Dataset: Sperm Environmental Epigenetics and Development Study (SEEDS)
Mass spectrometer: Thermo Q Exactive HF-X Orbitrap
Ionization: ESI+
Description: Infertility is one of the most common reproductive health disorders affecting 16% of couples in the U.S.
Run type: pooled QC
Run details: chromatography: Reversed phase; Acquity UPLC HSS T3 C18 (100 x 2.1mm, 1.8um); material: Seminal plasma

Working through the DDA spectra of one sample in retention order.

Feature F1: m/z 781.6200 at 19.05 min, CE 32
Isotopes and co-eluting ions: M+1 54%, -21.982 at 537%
strong (>30%): 86.0964 [C5H12N+] 146.9818 [C2H5NaO4P+] 598.5533 [C38H73NNaO2+] 722.5459 [C40H78NNaO6P+ (C3H9N lost)] 781.6192 [C43H87N2NaO6P+ (precursor)]
medium (5-30%): 71.0731 118.1226 [C6H16NO+]
weak (<5%): 336.3259 [C22H42NO+] 558.5605
Result: C43H87N2NaO6P+; most likely C43H87N2O6P as [M+Na]+. No structure assigned. Class: Sphingolipids. Confidence 0.97.

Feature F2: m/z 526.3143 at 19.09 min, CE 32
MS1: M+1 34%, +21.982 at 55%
strong (>30%): 88.0393 341.3048 [C21H41O3+]
medium (5-30%): 57.0703 71.0858 85.1017 98.9846 [H4O4P+] 106.0497 [C3H8NO3+] 155.0107 [C3H8O5P+] 173.0221 [C3H10O6P+] 354.3023 421.2677
weak (<5%): 95.0858 [C7H11+]
Result: Level 3: C24H48NO9P | [M+H]+ | LPS 18:0 or isomer. Belongs to lysophosphatidylserine.

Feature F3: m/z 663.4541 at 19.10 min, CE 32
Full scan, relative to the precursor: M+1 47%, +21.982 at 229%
strong (>30%): 327.0779 [C18H16O4P+] 383.1409 [C22H24O4P+] 439.2038 [C26H32O4P+] 495.2661 [C30H40O4P+] 551.3290 [C34H48O4P+] 607.3910 [C38H56O4P+ (C4H8 lost)]
medium (5-30%): 57.0701 [C4H9+] 663.4566 [C42H64O4P+ (precursor)]
Result: Composition C42H64O4P+; not identified further. Confidence 1.00.

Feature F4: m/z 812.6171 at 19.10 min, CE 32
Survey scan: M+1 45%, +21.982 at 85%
strong (>30%): 184.0735 [C5H15NO4P+]
medium (5-30%): 86.0964 [C5H12N+] 125.0001 [C2H6O4P+]
Result: phosphatidylcholine; PC 38:3; C46H86NO8P; [M+H]+. Only the total of carbons and double bonds is known.

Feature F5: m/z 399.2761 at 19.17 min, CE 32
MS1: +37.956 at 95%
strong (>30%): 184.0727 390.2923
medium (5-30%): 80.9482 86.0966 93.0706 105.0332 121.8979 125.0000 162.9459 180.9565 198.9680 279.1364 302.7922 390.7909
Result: Unassigned.

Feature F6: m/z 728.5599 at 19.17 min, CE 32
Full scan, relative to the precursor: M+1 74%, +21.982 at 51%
strong (>30%): 337.2732 [C21H37O3+] 339.2896 [C21H39O3+] 365.3047 [C23H41O3+]
medium (5-30%): 55.0548 [C4H7+] 57.0338 [C3H5O+] 57.0703 [C4H9+] 67.0545 [C5H7+] 69.0701 [C5H9+] 79.0546 [C6H7+] 81.0699 [C6H9+] 83.0852 [C6H11+] 93.0703 [C7H9+] 95.0854 [C7H11+] 97.0650 [C6H9O+] 97.1016 [C7H13+] 107.0854 [C8H11+] 109.1011 [C8H13+] 121.1027 123.1172 [C9H15+] 135.1177 [C10H15+] 149.1329 [C11H17+] 292.2980 294.3180 302.7826 364.2617 [C18H39NO4P+] 390.2799 [C27H36NO+] 392.2921 [C20H43NO4P+] 587.5314
weak (<5%): 119.0861 [C9H11+]
Result: C41H79NO7P+; most likely C41H78NO7P as [M+H]+. No structure assigned. Class: Glycerophospholipids. Confidence 0.96.

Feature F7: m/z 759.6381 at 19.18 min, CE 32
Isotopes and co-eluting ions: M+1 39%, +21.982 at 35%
strong (>30%): 184.0734 [C5H15NO4P+]
medium (5-30%): 86.0964 [C5H12N+] 124.9999 [C2H6O4P+]
Result: Fragments are those of a sphingomyelin. Mass fits SM 38:1;O2, C43H87N2O6P, as [M+H]+. Sum composition; the individual chains are not resolved.

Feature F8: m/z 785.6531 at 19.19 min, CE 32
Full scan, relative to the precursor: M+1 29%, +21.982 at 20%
strong (>30%): 184.0736 [C5H15NO4P+]
medium (5-30%): 86.0965 [C5H12N+] 125.0001 [C2H6O4P+] 146.9818
Result: [M+H]+ of SM 40:2;O2, C45H89N2O6P. Confidence 0.98.

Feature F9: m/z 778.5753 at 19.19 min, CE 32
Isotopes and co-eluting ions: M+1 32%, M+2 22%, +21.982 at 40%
strong (>30%): 57.0702 [C4H9+] 71.0857 [C5H11+] 85.1013 [C6H13+] 637.5561 [C43H73O3+]
medium (5-30%): 57.0337 [C3H5O+] 67.0542 [C5H7+] 69.0698 [C5H9+] 91.0543 [C7H7+] 99.1168 [C7H15+] 113.1329 [C8H17+] 141.1637 [C10H21+] 184.0721 354.2769 [C17H41NO4P+] 637.3331
weak (<5%): 79.0550 [C6H7+] 81.0698 [C6H9+] 93.0706 [C7H9+] 105.0692 [C8H9+] 117.0692 [C9H9+] 127.1492
Result: Composition C45H81NO7P+; not identified further. Class: Glycerophospholipids. Confidence 0.91.

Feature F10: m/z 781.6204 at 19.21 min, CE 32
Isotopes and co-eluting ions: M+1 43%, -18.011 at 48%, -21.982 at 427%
strong (>30%): 86.0963 [C5H12N+] 146.9818 [C2H5NaO4P+] 598.5529 [C38H73NNaO2+] 722.5475 [C40H78NNaO6P+ (C3H9N lost)] 781.6226 [C43H87N2NaO6P+ (precursor)]
medium (5-30%): 118.1230 [C6H16NO+]
weak (<5%): 558.5638
Result: C43H87N2NaO6P+; most likely C43H87N2O6P as [M+Na]+. No structure assigned. Class: Sphingolipids. Confidence 0.97.

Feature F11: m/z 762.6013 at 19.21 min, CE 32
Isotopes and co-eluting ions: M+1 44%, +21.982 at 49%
strong (>30%): 184.0734 [C5H15NO4P+]
medium (5-30%): 86.0964 [C5H12N+] 124.9999 [C2H6O4P+]
Result: PC 34:0, C42H84NO8P, [M+H]+; phosphatidylcholine by its class-specific fragments. Sum composition; the individual chains are not resolved.

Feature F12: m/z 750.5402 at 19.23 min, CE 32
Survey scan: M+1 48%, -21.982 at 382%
strong (>30%): 120.9660 164.0084 [C2H8NNaO4P+] 707.5023 750.5488 [C41H78NNaO7P+ (precursor)]
medium (5-30%): 57.0699 [C4H9+] 67.0542 [C5H7+] 69.0338 [C4H5O+] 69.0700 [C5H9+] 79.0542 [C6H7+] 81.0695 [C6H9+] 83.0857 [C6H11+] 93.0704 [C7H9+] 95.0850 [C7H11+] 97.0647 [C6H9O+] 97.1010 [C7H13+] 105.0704 [C8H9+] 107.0852 [C8H11+] 109.1021 [C8H13+] 121.1023 135.1170 [C10H15+] 145.9972 [C2H6NNaO3P+] 176.9907 184.0707 307.3011 439.2199 587.5292 609.5125 625.5720
weak (<5%): 95.0729
Result: C41H78NNaO7P+; most likely C41H78NO7P as [M+Na]+. No structure assigned. Class: Glycerophospholipids. Confidence 0.92.

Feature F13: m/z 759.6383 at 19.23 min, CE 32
strong (>30%): 184.0735 [C5H15NO4P+]
medium (5-30%): 86.0965 [C5H12N+] 125.0000 [C2H6O4P+]
Result: [M+H]+ of SM 38:1;O2, C43H87N2O6P. Confidence 0.95.

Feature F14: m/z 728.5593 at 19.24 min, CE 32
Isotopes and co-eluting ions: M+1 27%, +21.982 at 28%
strong (>30%): 337.2735 [C21H37O3+]
medium (5-30%): 67.0543 [C5H7+] 69.0701 [C5H9+] 81.0699 [C6H9+] 83.0858 [C6H11+] 95.0856 [C7H11+] 109.1015 [C8H13+] 121.1016 [C9H13+] 294.3141 339.2891 [C21H39O3+] 365.3051 [C23H41O3+] 392.2929 [C20H43NO4P+]
weak (<5%): 55.0547 [C4H7+] 79.0543 [C6H7+]
Result: Composition C41H79NO7P+; not identified further. Class: Glycerophospholipids. Confidence 1.00.

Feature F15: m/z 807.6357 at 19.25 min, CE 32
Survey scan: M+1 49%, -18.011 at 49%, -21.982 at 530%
strong (>30%): 86.0965 [C5H12N+] 146.9819 [C2H5NaO4P+] 624.5685 [C40H75NNaO2+] 748.5610 [C42H80NNaO6P+ (C3H9N lost)] 807.6416 [C45H89N2NaO6P+ (precursor)]
medium (5-30%): 184.0723 584.5732 [C38H75NNaO+]
weak (<5%): 71.0730
Result: [M+Na]+ of SM 40:2;O2, C45H89N2O6P. Confidence 0.93.

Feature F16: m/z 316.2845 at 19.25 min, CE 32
strong (>30%): 88.0758 [C4H10NO+] 106.0864 [C4H12NO2+]
medium (5-30%): 57.0702 [C4H9+] 70.0653 [C4H8N+] 71.0857 [C5H11+] 79.0740 85.1010 [C6H13+] 102.0918 [C5H12NO+] 200.8796 216.8719 218.8907 288.8814 298.3113 302.9473
weak (<5%): 79.0853 134.0813 [C5H12NO3+]
Result: Composition C18H38NO3+; not identified further. Confidence 1.00.
Candidates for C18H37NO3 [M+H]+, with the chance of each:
  N,N-bis(2-hydroxyethyl)tetradecanamide, CCCCCCCCCCCCCC(=O)N(CCO)CCO 0.25
  something else 0.75

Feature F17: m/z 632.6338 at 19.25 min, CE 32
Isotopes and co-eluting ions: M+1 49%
strong (>30%): 264.2685 [C18H34N+]
medium (5-30%): 252.2686 [C17H34N+] 282.2788 [C18H36NO+]
weak (<5%): 82.0652 [C5H8N+]
Result: Lipid: Cer 18:1;O2/24:0 (C42H83NO3, [M+H-H2O]+).

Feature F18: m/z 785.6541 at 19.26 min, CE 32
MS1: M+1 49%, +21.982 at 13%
strong (>30%): 184.0734 [C5H15NO4P+]
medium (5-30%): 86.0964 [C5H12N+] 125.0000 [C2H6O4P+]
Result: Fragments are those of a sphingomyelin. Mass fits SM 40:2;O2, C45H89N2O6P, as [M+H]+. Only the total of carbons and double bonds is known.
